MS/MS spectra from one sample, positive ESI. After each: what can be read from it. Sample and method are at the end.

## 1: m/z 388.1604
strong (>30%): 353.124 [C17H21O8+] 335.113 [C17H19O7+] 307.118 [C16H19O6+] 289.108 [C16H17O5+] 353.086 307.082 [C15H15O7+] 371.134 [C17H23O9+] 325.129 [C16H21O7+] 261.113 [C15H17O4+] 317.102 [C17H17O6+]
Which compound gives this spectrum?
Likely formula C17H22O9 ([M+NH4]+, ion C17H26NO9+). Likely class: Prenol lipids. Estimated probability 0.97. Elutes at 183 s.

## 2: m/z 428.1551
strong (>30%): 393.119 [C19H21O9+] 375.108 [C19H19O8+] 347.113 [C18H19O7+] 411.127 329.103 [C18H17O6+] 365.125 [C18H21O8+] 301.108 [C17H17O5+]
medium (5-30%): 319.119 [C17H19O6+] 428.149 357.097 [C19H17O7+]
Best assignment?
The ion is C19H26NO10+. Estimated probability 0.99. Elutes at 188 s.

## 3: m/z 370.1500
strong (>30%): 335.114 [C17H19O7+] 353.124 [C17H21O8+] 289.108 [C16H17O5+] 317.103 [C17H17O6+] 307.119 [C16H19O6+] 370.153 [C17H24NO8+ (precursor)] 352.104 352.141 [C17H22NO7+]
medium (5-30%): 261.112 [C15H17O4+] 271.097 [C16H15O4+]
Identity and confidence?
The ion is C17H24NO8+. Estimated probability 1.00. Elutes at 184 s.

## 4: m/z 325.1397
strong (>30%): 136.076 [C8H10NO+] 325.140 [C15H21N2O6+ (precursor)] 307.128 153.102 [C8H13N2O+] 278.139 262.107 218.118 [C13H16NO2+] 308.114 [C15H18NO6+]
medium (5-30%): 150.078 279.132
Best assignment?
The ion is C15H21N2O6+. Estimated probability 0.99. Elutes at 186 s.

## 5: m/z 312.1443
strong (>30%): 312.145 [C15H22NO6+ (precursor)] 266.139 [C14H20NO4+] 248.128 [C14H18NO3+]
medium (5-30%): 294.134 [C15H20NO5+] 203.107 [C13H15O2+] 161.096 [C11H13O+] 198.076 [C9H12NO4+] 202.123 [C13H16NO+] 152.071 [C8H10NO2+] 193.123 [C12H17O2+]
Best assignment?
Likely formula C15H21NO6 ([M+H]+, ion C15H22NO6+). Estimated probability 0.99. Elutes at 194 s.
Chance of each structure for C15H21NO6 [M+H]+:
- Domoic acid, CC(=CC=CC(C)C(=O)O)C1CNC(C(=O)O)C1CC(=O)O, p=0.11
- none of these, p=0.89

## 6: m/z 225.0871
strong (>30%): 225.087 [C10H13N2O4+ (precursor)] 207.077 [C10H11N2O3+]
medium (5-30%): 161.071 [C9H9N2O+] 179.082 [C9H11N2O2+] 180.089 [C9H12N2O2+•] 133.076 [C8H9N2+]
weak (<5%): 189.066 [C10H9N2O2+] 181.076 147.055 [C8H7N2O+] 207.113
Annotation?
Likely formula C10H12N2O4 ([M+H]+, ion C10H13N2O4+). Estimated probability 0.93. Elutes at 184 s.
Chance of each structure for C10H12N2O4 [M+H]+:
- 3-[5-(2-carboxyethyl)pyrazin-2-yl]propanoic acid, O=C(O)CCc1cnc(CCC(=O)O)cn1, p=0.23
- none of these, p=0.77

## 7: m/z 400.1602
strong (>30%): 365.124 [C18H21O8+] 319.118 [C17H19O6+] 347.113 [C18H19O7+] 383.134 [C18H23O9+] 301.107 [C17H17O5+] 337.129 [C17H21O7+] 365.086 164.144 [C11H18N+] 273.113 [C16H17O4+]
medium (5-30%): 329.102 [C18H17O6+]
Which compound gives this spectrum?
The ion is C18H26NO9+. Estimated probability 1.00. Elutes at 189 s.

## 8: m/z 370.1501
strong (>30%): 353.123 [C17H21O8+] 335.114 [C17H19O7+] 289.108 [C16H17O5+] 317.103 [C17H17O6+] 307.119 [C16H19O6+] 370.150 [C17H24NO8+ (precursor)] 352.140 [C17H22NO7+] 243.102 [C15H15O3+] 271.097 [C16H15O4+] 335.150
Which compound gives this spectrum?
The ion is C17H24NO8+. Estimated probability 1.00. Elutes at 197 s.

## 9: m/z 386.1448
strong (>30%): 351.108 [C17H19O8+] 305.102 [C16H17O6+] 369.117 323.112 333.097 [C17H17O7+] 259.097 [C15H15O4+] 351.145 287.092 [C16H15O5+] 333.134
medium (5-30%): 287.128
What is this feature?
Likely formula C17H20O9 ([M+NH4]+, ion C17H24NO9+). Estimated probability 0.95. Elutes at 184 s.

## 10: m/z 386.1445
strong (>30%): 351.108 [C17H19O8+] 305.102 [C16H17O6+] 369.119 [C17H21O9+] 323.113 [C16H19O7+] 333.097 [C17H17O7+] 351.145 287.092 [C16H15O5+] 333.134 287.128 259.097 [C15H15O4+]
Annotation?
The ion is C17H24NO9+. Estimated probability 1.00. Elutes at 195 s.

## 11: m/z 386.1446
strong (>30%): 351.108 [C17H19O8+] 305.102 [C16H17O6+] 369.116 333.097 [C17H17O7+] 323.113 [C16H19O7+] 351.145 287.092 [C16H15O5+] 333.134 259.097 [C15H15O4+]
medium (5-30%): 277.107 [C15H17O5+]
Best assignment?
Likely formula C17H20O9 ([M+NH4]+, ion C17H24NO9+). Estimated probability 0.96. Elutes at 189 s.

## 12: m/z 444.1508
strong (>30%): 409.114 [C19H21O10+] 363.108 [C18H19O8+] 391.102 391.140 381.116 409.154 345.097 [C18H17O7+] 427.117 345.134 363.146
Which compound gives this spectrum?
Likely formula C19H22O11 ([M+NH4]+, ion C19H26NO11+). Estimated probability 0.99. Elutes at 191 s.

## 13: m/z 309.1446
strong (>30%): 309.145 [C15H21N2O5+ (precursor)] 291.134 [C15H19N2O4+] 151.062
medium (5-30%): 263.139 [C14H19N2O3+] 265.155 [C14H21N2O3+] 292.119 [C15H18NO5+] 247.145 [C14H19N2O2+] 291.097 246.112 [C14H16NO3+] 81.034 [C5H5O+]
Which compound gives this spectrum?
The ion is C15H21N2O5+. Estimated probability 1.00. Elutes at 187 s.

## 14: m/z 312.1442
strong (>30%): 312.144 [C15H22NO6+ (precursor)] 266.139 [C14H20NO4+]
medium (5-30%): 248.128 [C14H18NO3+] 161.096 [C11H13O+] 220.133 [C13H18NO2+] 294.134 [C15H20NO5+] 193.123 [C12H17O2+] 95.086 [C7H11+] 294.097 80.050 [C5H6N+]
Annotation?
Likely formula C15H21NO6 ([M+H]+, ion C15H22NO6+). Likely class: Carboxylic acids and derivatives. Estimated probability 0.97. Elutes at 188 s.
Chance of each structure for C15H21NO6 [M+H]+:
- Domoic acid, CC(=CC=CC(C)C(=O)O)C1CNC(C(=O)O)C1CC(=O)O, p=0.39
- none of these, p=0.61

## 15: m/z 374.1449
strong (>30%): 339.108 [C16H19O8+] 293.102 [C15H17O6+] 321.097 [C16H17O7+] 311.112 [C15H19O7+] 357.116 275.092 [C15H15O5+] 247.097 [C14H15O4+] 321.134 86.097
medium (5-30%): 265.107 [C14H17O5+]
What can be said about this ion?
The ion is C16H24NO9+. Estimated probability 1.00. Elutes at 192 s.

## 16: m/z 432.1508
strong (>30%): 351.108 [C17H19O8+] 397.108 379.102 [C18H19O9+] 333.097 [C17H17O7+] 379.140 369.115 333.134 361.130 305.103 [C16H17O6+] 361.092 [C18H17O8+]
Annotation?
The ion is C18H26NO11+. Estimated probability 0.95. Elutes at 190 s.

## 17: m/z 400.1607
strong (>30%): 365.124 [C18H21O8+] 319.118 [C17H19O6+] 347.113 [C18H19O7+] 383.135 [C18H23O9+] 301.108 [C17H17O5+] 337.129 [C17H21O7+] 273.113 [C16H17O4+]
medium (5-30%): 329.102 [C18H17O6+] 365.086 319.082 [C16H15O7+]
Best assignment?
The ion is C18H26NO9+. Estimated probability 1.00. Elutes at 196 s.

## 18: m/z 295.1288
strong (>30%): 295.130 [C14H19N2O5+ (precursor)] 277.118 [C14H17N2O4+] 120.081 [C8H10N+] 136.076 [C8H10NO+] 150.078
medium (5-30%): 166.086 [C9H12NO2+] 250.144 277.155 278.104 [C14H16NO5+] 249.123
Annotation?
The ion is C14H19N2O5+. Estimated probability 0.97. Elutes at 185 s.

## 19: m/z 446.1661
strong (>30%): 411.129 [C19H23O10+] 365.123 393.116 347.112 [C18H19O7+] 375.107 [C19H19O8+] 319.118 [C17H19O6+] 383.136 [C18H23O9+] 329.102 [C18H17O6+] 301.107 [C17H17O5+] 283.175
What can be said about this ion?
The ion is C19H28NO11+. Estimated probability 0.95. Elutes at 197 s.

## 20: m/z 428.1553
strong (>30%): 393.118 [C19H21O9+] 347.113 [C18H19O7+] 375.108 [C19H19O8+] 411.128 365.124 [C18H21O8+] 329.102 [C18H17O6+] 301.107 [C17H17O5+] 375.146 329.139
medium (5-30%): 393.158
Best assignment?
The ion is C19H26NO10+. Estimated probability 0.99. Elutes at 196 s.

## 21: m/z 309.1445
strong (>30%): 309.145 [C15H21N2O5+ (precursor)] 291.134 [C15H19N2O4+]
medium (5-30%): 291.097 292.118 [C15H18NO5+] 263.140 [C14H19N2O3+] 246.113 [C14H16NO3+] 264.124 [C14H18NO4+] 124.076 [C7H10NO+] 273.121 274.107 [C15H16NO4+]
Annotation?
The ion is C15H21N2O5+. Estimated probability 0.99. Elutes at 193 s.

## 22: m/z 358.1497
strong (>30%): 323.112 [C16H19O7+] 277.108 [C15H17O5+] 305.102 [C16H17O6+] 341.123 295.118 [C15H19O6+] 259.097 [C15H15O4+]
medium (5-30%): 231.102 [C14H15O3+] 103.039 [C4H7O3+] 249.112 [C14H17O4+] 263.092 [C14H15O5+]
Annotation?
The ion is C16H24NO8+. Estimated probability 1.00. Elutes at 197 s.

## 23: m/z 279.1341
strong (>30%): 279.134 [C14H19N2O4+ (precursor)] 147.092 [C9H11N2+]
medium (5-30%): 247.108 [C13H15N2O3+] 261.124 [C14H17N2O3+] 233.131 203.118 [C12H15N2O+] 262.108 [C14H16NO4+] 248.092 [C13H14NO4+] 234.113 [C13H16NO3+] 216.102 [C13H14NO2+]
Identity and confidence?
The ion is C14H19N2O4+. Estimated probability 0.95. Elutes at 195 s.

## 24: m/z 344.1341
strong (>30%): 89.060 [C4H9O2+] 133.086 309.098 [C15H17O7+] 327.201
medium (5-30%): 327.109 [C15H19O8+] 263.092 [C14H15O5+] 281.102 [C14H17O6+] 177.112 [C8H17O4+] 309.135 291.087 [C15H15O6+]
Identity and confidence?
The ion is C15H22NO8+. Estimated probability 1.00. Elutes at 187 s.

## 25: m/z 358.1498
strong (>30%): 323.113 [C16H19O7+] 341.123 277.108 [C15H17O5+] 305.103 [C16H17O6+] 295.118 [C15H19O6+] 259.097 [C15H15O4+] 231.102 [C14H15O3+]
medium (5-30%): 287.092 [C16H15O5+] 323.077 217.086 [C13H13O3+]
Which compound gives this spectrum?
Likely formula C16H20O8 ([M+NH4]+, ion C16H24NO8+). Estimated probability 0.99. Elutes at 182 s.

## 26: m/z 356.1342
strong (>30%): 321.098 [C16H17O7+] 339.109 [C16H19O8+] 321.135 338.125 [C16H20NO7+] 293.103 [C15H17O6+] 275.092 [C15H15O5+] 339.147 356.135 [C16H22NO8+ (precursor)] 303.124 275.128
Which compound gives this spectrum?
The ion is C16H22NO8+. Estimated probability 0.94. Elutes at 191 s.

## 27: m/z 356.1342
strong (>30%): 321.098 [C16H17O7+] 339.110 [C16H19O8+] 338.124 [C16H20NO7+] 321.135 275.092 [C15H15O5+] 293.103 [C15H17O6+] 303.123 356.135 [C16H22NO8+ (precursor)] 320.114 [C16H18NO6+] 292.119 [C15H18NO5+]
What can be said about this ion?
The ion is C16H22NO8+. Estimated probability 0.94. Elutes at 185 s.

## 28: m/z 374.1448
strong (>30%): 339.108 [C16H19O8+] 86.097 293.102 [C15H17O6+] 321.097 [C16H17O7+] 311.112 357.116 199.181 275.092 [C15H15O5+] 247.097 [C14H15O4+]
medium (5-30%): 265.108 [C14H17O5+]
Annotation?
The ion is C16H24NO9+. Estimated probability 0.99. Elutes at 186 s.

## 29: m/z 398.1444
strong (>30%): 363.109 [C18H19O8+] 381.115 317.102 [C17H17O6+] 363.146 345.134 335.115 380.134 [C18H22NO8+] 345.097 [C18H17O7+] 362.125 [C18H20NO7+] 317.139
Identity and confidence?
The ion is C18H24NO9+. Estimated probability 0.95. Elutes at 187 s.

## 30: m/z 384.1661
strong (>30%): 349.129 [C18H21O7+] 367.141 331.118 [C18H19O6+] 303.123 [C17H19O5+] 366.115 349.092 367.102 384.161 321.134 [C17H21O6+] 285.113 [C17H17O4+]
Annotation?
The ion is C18H26NO8+. Estimated probability 1.00. Elutes at 191 s.

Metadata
Source given for the study: environmental samples
MS platform: Q Exactive
Preparation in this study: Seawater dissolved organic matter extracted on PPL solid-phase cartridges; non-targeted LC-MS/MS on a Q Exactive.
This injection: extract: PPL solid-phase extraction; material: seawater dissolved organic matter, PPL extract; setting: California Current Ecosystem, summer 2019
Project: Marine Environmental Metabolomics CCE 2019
